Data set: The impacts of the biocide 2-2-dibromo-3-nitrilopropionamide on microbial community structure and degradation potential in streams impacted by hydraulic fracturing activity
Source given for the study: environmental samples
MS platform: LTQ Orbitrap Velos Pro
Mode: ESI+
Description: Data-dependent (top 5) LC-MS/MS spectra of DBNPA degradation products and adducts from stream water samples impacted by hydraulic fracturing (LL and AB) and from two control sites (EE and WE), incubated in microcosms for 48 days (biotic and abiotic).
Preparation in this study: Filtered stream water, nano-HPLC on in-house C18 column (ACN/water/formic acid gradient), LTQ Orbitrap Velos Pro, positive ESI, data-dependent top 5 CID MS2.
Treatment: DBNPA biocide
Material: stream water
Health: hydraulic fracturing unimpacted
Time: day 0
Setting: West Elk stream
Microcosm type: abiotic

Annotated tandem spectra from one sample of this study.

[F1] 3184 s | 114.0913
[70.0650,51] C4H8N+ (loss of C2H4O)
[72.0807,999] C4H10N+ (loss of C2H2O)
[86.0600,69] C4H8NO+ (loss of C2H4)
[86.0964,61] C5H12N+ (loss of CO)
[96.0807,339] C6H10N+ (loss of H2O)
[97.0648,37]
[97.0841,265]
Result: Ion formula C6H12NO+; adduct and structure open.

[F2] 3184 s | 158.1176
[72.0807,44] C4H10N+ (loss of C4H6O2)
[100.0756,229] C5H10NO+ (loss of C3H6O)
[113.1073,110]
[114.0913,999] C6H12NO+ (loss of C2H4O)
[114.1106,143]
[140.1070,235] C8H14NO+ (loss of H2O)
[141.0910,185] C8H13O2+ (loss of NH3)
Result: Likely formula C8H15NO2 ([M+H]+, ion C8H16NO2+).

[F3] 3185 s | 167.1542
[111.0916,7] C6H11N2+ (loss of C4H8)
[122.0963,17] C8H12N+ (loss of C2H7N)
[124.1121,31] C8H14N+ (loss of C2H5N)
[125.1073,118] C7H13N2+ (loss of C3H6)
[126.1277,52] C8H16N+ (loss of C2H3N)
[136.0055,11]
[138.1152,12]
[139.1230,133] C8H15N2+ (loss of C2H4)
[149.0960,6]
[150.1277,12] C10H16N+ (loss of NH3)
[152.1307,8]
[167.1542,999] C10H19N2+ precursor
Result: Ion formula C10H19N2+; adduct and structure open.

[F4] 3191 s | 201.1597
[97.0760,45] C5H9N2+
[113.1073,384] C6H13N2+ (loss of C4H8O2)
[139.1230,65] C8H15N2+ (loss of C2H6O2)
[157.1336,435] C8H17N2O+ (loss of C2H4O)
[158.1176,999] C8H16NO2+ (loss of C2H5N)
[183.1492,256] C10H19N2O+ (loss of H2O)
[184.1332,343] C10H18NO2+ (loss of NH3)
Result: Likely formula C10H20N2O2 ([M+H]+, ion C10H21N2O2+).

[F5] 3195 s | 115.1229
[72.0807,417] C4H10N+ (loss of C2H5N)
[73.0841,83]
[85.0760,96] C4H9N2+ (loss of C2H6)
[86.0838,921]
[87.0916,372] C4H11N2+ (loss of C2H4)
[98.0964,999] C6H12N+ (loss of NH3)
Result: Likely formula C6H14N2 ([M+H]+, ion C6H15N2+).

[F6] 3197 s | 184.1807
[53.9720,33]
[55.0481,33]
[85.1009,35]
[96.0807,132] C6H10N+ (loss of C4H12N2)
[98.0963,167] C6H12N+ (loss of C4H10N2)
[113.1073,999] C6H13N2+ (loss of C4H9N)
[119.1489,37]
[126.1280,68] C8H16N+ (loss of C2H6N2)
[133.1750,35]
[139.0893,33]
[139.1230,567] C8H15N2+ (loss of C2H7N)
[140.1070,230]
[140.1263,74]
[149.1316,50]
[152.8846,31]
[156.1382,181]
[164.9832,44]
[166.1222,77]
[166.1416,66]
[167.1427,60]
[167.1542,189] C10H19N2+ (loss of NH3)
Result: Ion formula C10H22N3+; adduct and structure open.

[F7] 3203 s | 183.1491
[72.0807,39] C4H10N+
[105.0335,76]
[111.0917,288] C6H11N2+ (loss of C4H8O)
[112.0757,39] C6H10NO+ (loss of C4H9N)
[124.1121,28]
[125.1074,198] C7H13N2+ (loss of C3H6O)
[136.0055,35]
[137.1075,33]
[137.9642,40]
[138.0914,66] C8H12NO+ (loss of C2H7N)
[138.9722,27]
[139.1230,893] C8H15N2+ (loss of C2H4O)
[140.1309,99]
[165.1386,807] C10H17N2+ (loss of H2O)
[183.1492,999] C10H19N2O+ precursor
Result: Ion formula C10H19N2O+; adduct and structure open.

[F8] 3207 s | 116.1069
[51.0240,36]
[58.0007,32]
[60.8863,30]
[72.0807,607] C4H10N+ (loss of C2H4O)
[80.9780,32]
[87.0870,66]
[98.0964,999] C6H12N+ (loss of H2O)
[99.0998,138]
[106.9962,34]
Result: Ion formula C6H14NO+; adduct and structure open.

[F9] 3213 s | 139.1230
[62.0741,38]
[84.0809,55] C5H10N+ (loss of C3H5N)
[96.0808,65] C6H10N+ (loss of C2H5N)
[97.0760,575] C5H9N2+ (loss of C3H6)
[98.0964,675] C6H12N+ (loss of C2H3N)
[109.0065,48]
[110.9344,47]
[111.0917,999] C6H11N2+ (loss of C2H4)
[112.8497,34]
[122.0965,287] C8H12N+ (loss of NH3)
[124.0995,368]
[139.1230,683] C8H15N2+ precursor
Result: Ion formula C8H15N2+; adduct and structure open.

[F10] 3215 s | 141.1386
[70.0651,104] C4H8N+ (loss of C4H9N)
[96.0808,277] C6H10N+ (loss of C2H7N)
[97.0760,259] C5H9N2+ (loss of C3H8)
[98.0964,327] C6H12N+ (loss of C2H5N)
[100.1120,92] C6H14N+ (loss of C2H3N)
[111.0917,137] C6H11N2+ (loss of C2H6)
[112.0995,999]
[113.1072,39]
[124.1121,716] C8H14N+ (loss of NH3)
[141.1387,326] C8H17N2+ precursor
Result: Likely formula C8H16N2 ([M+H]+, ion C8H17N2+).

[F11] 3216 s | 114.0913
[70.0651,47] C4H8N+ (loss of C2H4O)
[72.0807,999] C4H10N+ (loss of C2H2O)
[86.0601,47] C4H8NO+ (loss of C2H4)
[86.0963,40]
[96.0808,286] C6H10N+ (loss of H2O)
[97.0648,38]
[97.0841,256]
Result: Ion formula C6H12NO+; adduct and structure open.

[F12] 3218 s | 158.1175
[72.0807,41] C4H10N+ (loss of C4H6O2)
[88.0756,297] C4H10NO+ (loss of C4H6O)
[88.1120,50] C5H14N+ (loss of C3H2O2)
[100.0757,232] C5H10NO+ (loss of C3H6O)
[113.1073,75]
[114.0913,999] C6H12NO+ (loss of C2H4O)
[114.1107,159]
[140.1070,267] C8H14NO+ (loss of H2O)
[141.0910,181] C8H13O2+ (loss of NH3)
Result: Likely formula C8H15NO2 ([M+H]+, ion C8H16NO2+).

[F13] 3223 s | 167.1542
[96.0807,15] C6H10N+ (loss of C4H9N)
[98.0966,6]
[111.0916,8] C6H11N2+ (loss of C4H8)
[122.0963,27] C8H12N+ (loss of C2H7N)
[124.1121,40] C8H14N+ (loss of C2H5N)
[125.1074,168] C7H13N2+ (loss of C3H6)
[126.1277,46] C8H16N+ (loss of C2H3N)
[136.0055,20]
[138.1151,15]
[139.0867,10]
[139.1230,142] C8H15N2+ (loss of C2H4)
[149.1069,7]
[149.1325,7]
[150.1277,20] C10H16N+ (loss of NH3)
[152.1309,13]
[167.1543,999] C10H19N2+ precursor
Result: Ion formula C10H19N2+; adduct and structure open.

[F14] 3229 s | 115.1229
[72.0807,388] C4H10N+ (loss of C2H5N)
[73.0841,68]
[85.0759,64] C4H9N2+ (loss of C2H6)
[86.0838,949]
[87.0916,357] C4H11N2+ (loss of C2H4)
[98.0964,999] C6H12N+ (loss of NH3)
Result: Likely formula C6H14N2 ([M+H]+, ion C6H15N2+).

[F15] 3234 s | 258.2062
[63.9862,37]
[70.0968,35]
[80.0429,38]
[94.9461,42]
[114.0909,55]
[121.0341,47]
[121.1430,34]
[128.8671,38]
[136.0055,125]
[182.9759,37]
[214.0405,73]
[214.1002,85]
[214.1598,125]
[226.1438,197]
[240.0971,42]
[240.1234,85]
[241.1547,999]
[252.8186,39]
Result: Unassigned.

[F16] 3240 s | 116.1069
[72.0807,894] C4H10N+ (loss of C2H4O)
[77.9561,34]
[82.9181,37]
[84.9997,37]
[98.0964,999] C6H12N+ (loss of H2O)
[99.0998,113]
Result: Ion formula C6H14NO+; adduct and structure open.

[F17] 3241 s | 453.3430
[209.1649,360] C12H21N2O+
[210.1488,72] C12H20NO2+
[210.1682,44]
[226.1914,105] C12H24N3O+
[336.2281,225] C18H30N3O3+
[337.2314,46]
[417.3223,56] C24H41N4O2+ (loss of 2 H2O)
[435.3330,999] C24H43N4O3+ (loss of H2O)
[436.3364,459]
[453.3436,67] C24H45N4O4+ precursor
Result: Ion formula C24H45N4O4+; adduct and structure open.

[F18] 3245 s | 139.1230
[50.9517,46]
[55.9734,46]
[73.9416,41]
[74.0181,46]
[83.0357,45]
[96.0808,88] C6H10N+ (loss of C2H5N)
[97.0760,533] C5H9N2+ (loss of C3H6)
[98.0964,721] C6H12N+ (loss of C2H3N)
[99.9550,52]
[111.0917,999] C6H11N2+ (loss of C2H4)
[122.0965,279] C8H12N+ (loss of NH3)
[124.0995,511]
[129.0497,53]
[139.1231,789] C8H15N2+ precursor
Result: Ion formula C8H15N2+; adduct and structure open.

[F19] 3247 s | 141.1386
[70.0651,98] C4H8N+ (loss of C4H9N)
[96.0808,364] C6H10N+ (loss of C2H7N)
[97.0760,239] C5H9N2+ (loss of C3H8)
[98.0964,369] C6H12N+ (loss of C2H5N)
[100.1120,101] C6H14N+ (loss of C2H3N)
[111.0917,158] C6H11N2+ (loss of C2H6)
[112.0995,999]
[113.1073,34]
[124.1121,817] C8H14N+ (loss of NH3)
[141.1387,179] C8H17N2+ precursor
Result: Likely formula C8H16N2 ([M+H]+, ion C8H17N2+).

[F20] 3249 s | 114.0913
[70.0650,42] C4H8N+ (loss of C2H4O)
[72.0807,999] C4H10N+ (loss of C2H2O)
[86.0599,73] C4H8NO+ (loss of C2H4)
[86.0964,59] C5H12N+ (loss of CO)
[96.0807,429] C6H10N+ (loss of H2O)
[97.0841,383]
Result: Ion formula C6H12NO+; adduct and structure open.
